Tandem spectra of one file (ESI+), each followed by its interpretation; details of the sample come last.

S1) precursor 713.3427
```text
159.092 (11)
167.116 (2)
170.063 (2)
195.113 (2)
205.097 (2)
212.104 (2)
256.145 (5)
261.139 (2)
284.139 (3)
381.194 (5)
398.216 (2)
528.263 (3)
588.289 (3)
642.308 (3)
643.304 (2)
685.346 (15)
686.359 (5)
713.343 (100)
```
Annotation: Likely formula C37H44N8O7 ([M+H]+, ion C37H45N8O7+). Likely class: Carboxylic acids and derivatives. Eluted at 236 s.
Peak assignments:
- m/z 159.092 C10H11N2+
- m/z 195.113 C10H15N2O2+
- m/z 205.097 C11H13N2O2+
- m/z 284.139 C16H18N3O2+
- m/z 685.346 C36H45N8O6+ (loss of CO)
- m/z 713.343 C37H45N8O7+ precursor
Structure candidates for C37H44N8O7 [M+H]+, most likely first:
- 21% CC1NC(=O)CNC(=O)CNC(=O)C(Cc2ccccc2)NC(=O)C(Cc2c[nH]c3ccccc23)NC(=O)C2CCCN2C(=O)C2CCCN2C1=O (in silico)
- 79% not listed

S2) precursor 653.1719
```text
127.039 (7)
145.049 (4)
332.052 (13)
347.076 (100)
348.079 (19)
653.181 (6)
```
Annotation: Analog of Spinacetin 3-gentiobioside (COc1cc(-c2oc3cc(O)c(OC)c(O)c3c(=O)c2OC2OC(COC3OC(CO)C(O)C(O)C3O)C(O)C(O)C2O)ccc1O); mass difference -18.0106, -H2O. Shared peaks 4, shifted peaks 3. Ion formula C29H33O17+. Likely change: water lost: an anhydro form, or an in-source dehydration ion of the same compound. The scaffold is a hypothesis. Eluted at 177 s.
Peak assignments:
- m/z 127.039 C6H7O3+
- m/z 145.049 C6H9O4+
- m/z 347.076 C17H15O8+

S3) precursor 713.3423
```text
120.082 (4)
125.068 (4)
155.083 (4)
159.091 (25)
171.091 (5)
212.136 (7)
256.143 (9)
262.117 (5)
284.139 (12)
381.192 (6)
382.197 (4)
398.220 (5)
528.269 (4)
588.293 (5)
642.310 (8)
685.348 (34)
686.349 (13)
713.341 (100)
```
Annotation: Likely formula C37H44N8O7 ([M+H]+, ion C37H45N8O7+). Likely class: Carboxylic acids and derivatives. Eluted at 234 s.
Peak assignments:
- m/z 120.082 C8H10N+
- m/z 159.091 C10H11N2+
- m/z 171.091 C11H11N2+
- m/z 256.143 C15H18N3O+
- m/z 262.117 C13H16N3O3+
- m/z 284.139 C16H18N3O2+
- m/z 685.348 C36H45N8O6+ (loss of CO)
- m/z 713.341 C37H45N8O7+ precursor
Structure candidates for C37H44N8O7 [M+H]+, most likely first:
- 21% CC1NC(=O)CNC(=O)CNC(=O)C(Cc2ccccc2)NC(=O)C(Cc2c[nH]c3ccccc23)NC(=O)C2CCCN2C(=O)C2CCCN2C1=O (in silico)
- 79% not listed

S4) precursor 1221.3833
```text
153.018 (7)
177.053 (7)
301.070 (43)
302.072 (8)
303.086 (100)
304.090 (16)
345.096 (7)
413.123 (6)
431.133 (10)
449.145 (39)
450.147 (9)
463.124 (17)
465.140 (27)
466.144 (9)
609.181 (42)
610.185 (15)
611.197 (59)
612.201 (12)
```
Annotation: The ion is C56H69O30+. Eluted at 165 s.
Peak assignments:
- m/z 153.018 C7H5O4+
- m/z 177.053 C10H9O3+
- m/z 301.070 C16H13O6+
- m/z 303.086 C16H15O6+
- m/z 345.096 C18H17O7+
- m/z 431.133 C22H23O9+

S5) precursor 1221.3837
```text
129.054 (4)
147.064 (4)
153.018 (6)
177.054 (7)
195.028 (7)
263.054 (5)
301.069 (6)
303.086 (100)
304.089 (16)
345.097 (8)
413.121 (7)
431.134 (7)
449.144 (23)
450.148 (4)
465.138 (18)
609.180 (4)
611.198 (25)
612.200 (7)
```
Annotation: The ion is C56H69O30+. Eluted at 166 s.
Peak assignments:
- m/z 153.018 C7H5O4+
- m/z 177.054 C10H9O3+
- m/z 195.028 C9H7O5+
- m/z 263.054 C13H11O6+
- m/z 301.069 C16H13O6+
- m/z 303.086 C16H15O6+
- m/z 345.097 C18H17O7+
- m/z 413.121 C22H21O8+
- m/z 449.144 C22H25O10+
- m/z 465.138 C22H25O11+
Structure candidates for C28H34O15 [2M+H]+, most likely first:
- 30% Hesperidin, COc1ccc(C2CC(=O)c3c(O)cc(OC4OC(COC5OC(C)C(O)C(O)C5O)C(O)C(O)C4O)cc3O2)cc1O
- 15% Neohesperidin, COc1ccc(C2CC(=O)c3c(O)cc(OC4OC(CO)C(O)C(O)C4OC4OC(C)C(O)C(O)C4O)cc3O2)cc1O
- 4% Clematin, COc1cc(C2CC(=O)c3c(O)cc(OC4OC(COC5OC(C)C(O)C(O)C5O)C(O)C(O)C4O)cc3O2)ccc1O
- 51% not listed

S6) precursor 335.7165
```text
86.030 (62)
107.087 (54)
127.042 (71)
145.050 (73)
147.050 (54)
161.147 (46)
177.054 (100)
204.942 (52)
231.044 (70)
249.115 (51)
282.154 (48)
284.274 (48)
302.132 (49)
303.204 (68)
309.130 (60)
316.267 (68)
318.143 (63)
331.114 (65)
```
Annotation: No annotation. Eluted at 203 s.

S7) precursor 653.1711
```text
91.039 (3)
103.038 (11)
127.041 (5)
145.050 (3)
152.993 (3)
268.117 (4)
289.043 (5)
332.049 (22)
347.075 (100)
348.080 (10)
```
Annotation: The ion is C29H33O17+. Eluted at 172 s.
Peak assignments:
- m/z 103.038 C4H7O3+
- m/z 347.075 C17H15O8+

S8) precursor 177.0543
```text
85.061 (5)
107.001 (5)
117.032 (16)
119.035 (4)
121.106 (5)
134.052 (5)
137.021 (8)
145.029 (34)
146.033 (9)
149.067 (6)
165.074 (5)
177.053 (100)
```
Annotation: The ion is C10H9O3+. Eluted at 205 s.
Peak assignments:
- m/z 117.032 C8H5O+ (loss of C2H4O2)
- m/z 137.021 C7H5O3+ (loss of C3H4)
- m/z 145.029 C9H5O2+ (loss of CH4O)
- m/z 177.053 C10H9O3+ precursor
Structure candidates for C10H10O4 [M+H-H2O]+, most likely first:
- 22% Methyl caffeate, COC(=O)C=Cc1ccc(O)c(O)c1
- 78% not listed

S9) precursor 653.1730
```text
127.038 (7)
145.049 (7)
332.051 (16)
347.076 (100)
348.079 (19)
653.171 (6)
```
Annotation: Level 3: related to the [M+H]+ ion of Spinacetin 3-gentiobioside, COc1cc(-c2oc3cc(O)c(OC)c(O)c3c(=O)c2OC2OC(COC3OC(CO)C(O)C(O)C3O)C(O)C(O)C2O)ccc1O, with -H2O (-18.0106 Da). 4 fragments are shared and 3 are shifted. That gives C29H33O17+. Reads as water lost: an anhydro form, or an in-source dehydration ion of the same compound. The formula is firmer than the structure. Eluted at 176 s.
Peak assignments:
- m/z 127.038 C6H7O3+
- m/z 145.049 C6H9O4+
- m/z 347.076 C17H15O8+
- m/z 653.171 C29H33O17+ precursor

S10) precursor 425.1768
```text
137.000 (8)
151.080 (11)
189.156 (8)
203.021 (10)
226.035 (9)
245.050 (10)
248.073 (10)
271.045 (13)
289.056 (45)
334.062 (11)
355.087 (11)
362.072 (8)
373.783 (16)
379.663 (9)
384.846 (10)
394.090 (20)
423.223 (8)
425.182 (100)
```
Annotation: Unknown. Eluted at 231 s.

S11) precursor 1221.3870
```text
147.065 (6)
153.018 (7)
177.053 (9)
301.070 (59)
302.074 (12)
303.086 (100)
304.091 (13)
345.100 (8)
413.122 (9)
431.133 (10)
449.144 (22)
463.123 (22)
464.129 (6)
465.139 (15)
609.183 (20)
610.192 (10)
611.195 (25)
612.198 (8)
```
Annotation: The ion is C56H69O30+. Eluted at 164 s.
Peak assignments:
- m/z 147.065 C6H11O4+
- m/z 153.018 C7H5O4+
- m/z 177.053 C10H9O3+
- m/z 301.070 C16H13O6+
- m/z 303.086 C16H15O6+
- m/z 345.100 C11H21O12+
- m/z 413.122 C22H21O8+
- m/z 431.133 C22H23O9+
- m/z 449.144 C22H25O10+
- m/z 463.123 C22H23O11+
Structure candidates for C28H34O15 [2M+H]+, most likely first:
- 30% Hesperidin, COc1ccc(C2CC(=O)c3c(O)cc(OC4OC(COC5OC(C)C(O)C(O)C5O)C(O)C(O)C4O)cc3O2)cc1O
- 15% Neohesperidin, COc1ccc(C2CC(=O)c3c(O)cc(OC4OC(CO)C(O)C(O)C4OC4OC(C)C(O)C(O)C4O)cc3O2)cc1O
- 4% Clematin, COc1cc(C2CC(=O)c3c(O)cc(OC4OC(COC5OC(C)C(O)C(O)C5O)C(O)C(O)C4O)cc3O2)ccc1O
- 51% not listed

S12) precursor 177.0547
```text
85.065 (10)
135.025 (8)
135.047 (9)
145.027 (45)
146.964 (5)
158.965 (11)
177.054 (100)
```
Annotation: The ion is C10H9O3+. May be an in-source fragment. Eluted at 214 s.
Peak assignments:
- m/z 145.027 C9H5O2+ (loss of CH4O)
- m/z 177.054 C10H9O3+ precursor

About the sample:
Source: Citrus sinensis
Instrument: maXis 4G
Material: leaf
Extract: ethanol (100%)
Data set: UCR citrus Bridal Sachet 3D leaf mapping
